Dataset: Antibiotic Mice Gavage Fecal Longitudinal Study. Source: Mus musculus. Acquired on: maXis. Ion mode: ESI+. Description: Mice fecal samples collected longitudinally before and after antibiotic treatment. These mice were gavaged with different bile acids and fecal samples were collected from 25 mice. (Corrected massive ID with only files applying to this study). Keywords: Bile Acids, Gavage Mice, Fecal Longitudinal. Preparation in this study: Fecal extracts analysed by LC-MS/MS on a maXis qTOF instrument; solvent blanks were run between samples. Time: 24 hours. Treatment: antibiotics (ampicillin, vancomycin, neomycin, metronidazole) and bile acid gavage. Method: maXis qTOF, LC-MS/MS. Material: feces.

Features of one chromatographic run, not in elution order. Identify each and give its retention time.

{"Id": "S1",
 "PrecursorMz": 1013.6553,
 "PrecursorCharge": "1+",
 "msms": [[104.1072, 158, "C5H14NO+"], [182.1327, 23], [184.0731, 58], [197.1346, 28], [459.2526, 102], [460.2469, 39], [486.9174, 21], [496.3324, 185], [497.3333, 51], [497.3693, 45], [510.3380, 34], [518.3175, 999], [519.2640, 25], [519.3232, 489], [520.3322, 129], [521.3271, 28], [642.1787, 21], [991.6472, 24], [1013.6538, 251, "C48H100N2NaO14P2+ (precursor)"]]}
ID: Ion formula C48H100N2NaO14P2+; adduct and structure open. Likely class: Glycerophospholipids. Confidence 0.99. Elutes at 6.7 min.

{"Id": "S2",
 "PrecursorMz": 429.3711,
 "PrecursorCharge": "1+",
 "msms": [[109.1013, 23], [119.0859, 11], [135.0781, 14], [137.0959, 126, "C9H13O+"], [138.0992, 10], [163.0729, 39], [165.0906, 999, "C10H13O2+"], [166.0941, 124], [179.1062, 19], [190.1027, 13], [205.1217, 58, "C13H17O2+"]]}
ID: Ion formula C29H49O2+; adduct and structure open. Likely class: Prenol lipids. Confidence 0.99. Elutes at 7.5 min.

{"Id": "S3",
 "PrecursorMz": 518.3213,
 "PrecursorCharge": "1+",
 "msms": [[104.1061, 111, "C5H14NO+"], [104.1394, 22], [105.0704, 21], [110.0704, 22], [111.0660, 22], [122.0247, 25], [125.0006, 20], [125.0582, 20], [133.0864, 48], [140.0735, 21], [151.1143, 23], [152.1218, 24], [159.0534, 34], [162.1079, 22], [166.0623, 21], [184.0719, 999, "C9H12O4+•"], [185.0757, 100], [193.1367, 24], [199.0205, 27], [207.1853, 34], [221.0787, 23], [230.1397, 21], [237.1426, 23], [282.0891, 23], [329.2241, 21], [346.2409, 21], [500.3194, 27], [515.2605, 20]]}
ID: Level 3: LPC 18:3 | C26H48NO7P | [M+H]+. Elutes at 6.1 min.

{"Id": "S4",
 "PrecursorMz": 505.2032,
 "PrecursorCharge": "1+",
 "msms": [[116.0694, 45], [119.0891, 38], [143.0892, 36], [147.0440, 49, "C9H7O2+"], [151.0753, 124, "C9H11O2+"], [151.1131, 64], [160.0462, 41], [161.1341, 36], [164.1225, 36], [173.0929, 49, "C10H14NaO+"], [175.1069, 41], [179.1204, 46], [187.1431, 34], [191.1042, 48, "C10H16NaO2+"], [192.1162, 43], [197.1097, 34], [199.0215, 97, "C6H8NaO6+"], [203.1087, 35], [207.1315, 43], [214.1631, 34], [217.1563, 54, "C13H22NaO+"], [244.0403, 42], [252.1928, 37], [259.0887, 50], [329.1709, 999, "C18H26NaO4+ (C6H8O6 lost)"], [330.1739, 252], [494.2182, 39], [505.2082, 202, "C24H34NaO10+ (precursor)"]]}
ID: Ion formula C24H34NaO10+; adduct and structure open. Confidence 0.92. Elutes at 4.8 min.

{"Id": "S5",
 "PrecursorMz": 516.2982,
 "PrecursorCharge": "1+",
 "msms": [[107.0852, 157], [126.0224, 999, "C2H8NO3S+"], [133.1010, 186, "C10H13+"], [135.1140, 186], [145.0283, 370], [145.1012, 263, "C11H13+"], [147.1175, 171, "C11H15+"], [159.1184, 170], [161.1328, 266, "C12H17+"], [171.1145, 142], [173.1315, 334, "C13H17+"], [175.1449, 177], [177.0551, 867], [177.1223, 206], [185.1325, 160, "C14H17+"], [199.1467, 419], [208.0664, 315], [209.1305, 249], [213.1623, 185], [227.1428, 148, "C16H19O+"], [309.2571, 250, "C23H33+"], [319.2407, 225, "C24H31+ (C2H15NO7S lost)"], [321.1794, 133], [337.2516, 896, "C24H33O+ (C2H13NO6S lost)"], [338.2477, 149], [355.2657, 342, "C21H39O2S+ (C5H7NO5 lost)"], [462.2629, 305], [480.2767, 158, "C26H42NO5S+ (2 H2O lost)"]]}
ID: Level 3: C26H45NO7S | [M+H]+ | taurohyocholic acid or isomer | CC(CCC(=O)NCCS(=O)(=O)O)C1CCC2C3C(O)C(O)C4CC(O)CCC4(C)C3CCC12C. Elutes at 4.2 min.

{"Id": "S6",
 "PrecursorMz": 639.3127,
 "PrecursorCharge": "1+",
 "msms": [[95.0835, 27], [141.0160, 24], [151.0687, 35], [159.1147, 56], [165.0923, 135], [167.0693, 33], [173.0571, 26], [175.1452, 27], [184.0863, 28], [192.1083, 29], [195.1370, 37], [199.0266, 41], [202.1746, 24], [207.2138, 42], [214.0161, 26], [254.0575, 27], [279.2291, 27], [291.0841, 25], [306.9879, 25], [313.2850, 35], [341.1234, 25], [377.9096, 27], [383.2707, 26], [385.2518, 26], [462.3665, 24], [463.2820, 999, "C28H40NaO4+ (C6H8O6 lost)"], [464.2866, 350], [639.3120, 102, "C34H48NaO10+ (precursor)"]]}
ID: C34H48NaO10+; most likely C34H48O10 as [M+Na]+. No structure assigned. Confidence 0.93. Elutes at 6.6 min.

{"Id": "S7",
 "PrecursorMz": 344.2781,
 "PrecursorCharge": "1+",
 "msms": [[84.0820, 46], [85.0289, 999, "C4H5O2+"], [91.0546, 54, "C7H7+"], [93.0709, 46], [103.0453, 69], [109.1034, 63], [123.0796, 53, "C8H11O+"], [129.0798, 126], [137.0582, 126], [144.1012, 209, "C7H14NO2+"], [157.0542, 61], [183.1655, 51], [255.1141, 57], [316.1834, 54]]}
ID: Ion formula C19H38NO4+; adduct and structure open. Likely class: Fatty Acyls. Confidence 0.99. Elutes at 6.3 min.

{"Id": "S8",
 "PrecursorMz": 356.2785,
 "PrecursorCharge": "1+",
 "msms": [[81.0673, 65], [84.9778, 45], [85.0291, 999, "C4H5O2+"], [86.0295, 40], [87.0263, 58], [105.0728, 50], [109.0637, 41, "C7H9O+"], [128.9857, 42], [129.0789, 59], [135.1169, 85, "C10H15+"], [139.1041, 39], [144.1007, 326], [145.1057, 46], [157.0495, 75, "C7H9O4+ (C13H29N lost)"], [233.2142, 49], [297.2041, 42]]}
ID: acylcarnitine; CAR 13:1; C20H37NO4; [M+H]+. Elutes at 6.2 min.

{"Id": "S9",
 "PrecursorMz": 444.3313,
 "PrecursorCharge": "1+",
 "msms": [[85.0289, 999, "C4H5O2+"], [107.0829, 67], [109.1027, 174], [121.0997, 183], [123.1204, 84], [133.1014, 125, "C10H13+"], [135.1171, 196, "C10H15+"], [144.1022, 351, "C7H14NO2+"], [145.1024, 93], [147.1137, 72], [149.1328, 133, "C11H17+"], [151.0758, 191, "C9H11O2+"], [153.1276, 72, "C10H17O+"], [163.1486, 91, "C12H19+"], [165.0853, 75], [167.0705, 70, "C9H11O3+"], [177.0528, 76], [205.1945, 469, "C15H25+"], [206.1912, 68], [223.2062, 325, "C15H27O+"], [241.1429, 67, "C13H21O4+"], [251.2024, 168], [269.2094, 102], [287.2221, 533, "C16H31O4+ (C8H15NO2 lost)"], [288.2301, 96], [325.2332, 236], [353.2259, 92], [444.3324, 476, "C24H46NO6+ (precursor)"]]}
ID: CAR 17:1;O2, C24H45NO6, [M+H]+; acylcarnitine by its class-specific fragments. Elutes at 6.6 min.
